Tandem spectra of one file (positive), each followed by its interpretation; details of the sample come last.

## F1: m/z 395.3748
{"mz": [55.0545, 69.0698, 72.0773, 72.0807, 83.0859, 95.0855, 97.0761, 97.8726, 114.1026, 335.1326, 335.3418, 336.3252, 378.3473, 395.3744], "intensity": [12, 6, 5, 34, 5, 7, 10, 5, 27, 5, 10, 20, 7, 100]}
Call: C23H47N4O+; most likely C23H46N4O as [M+H]+. No structure assigned. Retention 416 s.
Assigned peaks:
- 55.0545: C4H7+
- 69.0698: C5H9+
- 72.0807: C4H10N+
- 83.0859: C6H11+
- 95.0855: C7H11+
- 97.0761: C5H9N2+
- 114.1026: C5H12N3+
- 335.3418: C22H43N2+ loss of CH4N2O
- 336.3252: C22H42NO+ loss of CH5N3
- 378.3473: C23H44N3O+ loss of NH3
- 395.3744: C23H47N4O+ precursor

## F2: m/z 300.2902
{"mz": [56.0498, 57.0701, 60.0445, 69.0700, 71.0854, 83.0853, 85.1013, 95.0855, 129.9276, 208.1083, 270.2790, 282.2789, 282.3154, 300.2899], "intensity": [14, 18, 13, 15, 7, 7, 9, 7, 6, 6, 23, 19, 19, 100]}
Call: The ion is C18H38NO2+. Retention 415 s.
Assigned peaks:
- 56.0498: C3H6N+
- 57.0701: C4H9+
- 60.0445: C2H6NO+
- 69.0700: C5H9+
- 71.0854: C5H11+
- 83.0853: C6H11+
- 85.1013: C6H13+
- 95.0855: C7H11+
- 270.2790: C17H36NO+ loss of CH2O
- 282.2789: C18H36NO+ loss of H2O
- 300.2899: C18H38NO2+ precursor
Candidates, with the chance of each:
- 3-dehydro-sphinganine, CCCCCCCCCCCCCCCC(=O)C(N)CO as [M+H]+: 0.16
- N,N-bis(hydroxymethyl)hexadecan-1-amine oxide, CCCCCCCCCCCCCCCC[N+]([O-])(CO)CO as [M+H-H2O]+: 0.05
- other: 0.79

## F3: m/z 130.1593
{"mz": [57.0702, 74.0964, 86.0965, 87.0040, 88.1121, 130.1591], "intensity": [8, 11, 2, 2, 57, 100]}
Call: The ion is C8H20N+. Class: Organonitrogen compounds. May be an in-source fragment. Retention 416 s.
Assigned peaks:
- 57.0702: C4H9+ loss of C4H11N
- 74.0964: C4H12N+ loss of C4H8
- 86.0965: C5H12N+ loss of C3H8
- 88.1121: C5H14N+ loss of C3H6
- 130.1591: C8H20N+ precursor

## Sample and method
Organism: Mus musculus
MS platform: Q Exactive
Material: feces
Method: Q Exactive
Strain: C57BL/6J
Data set: Hyperglycemic Gut Antibiotic Resilience
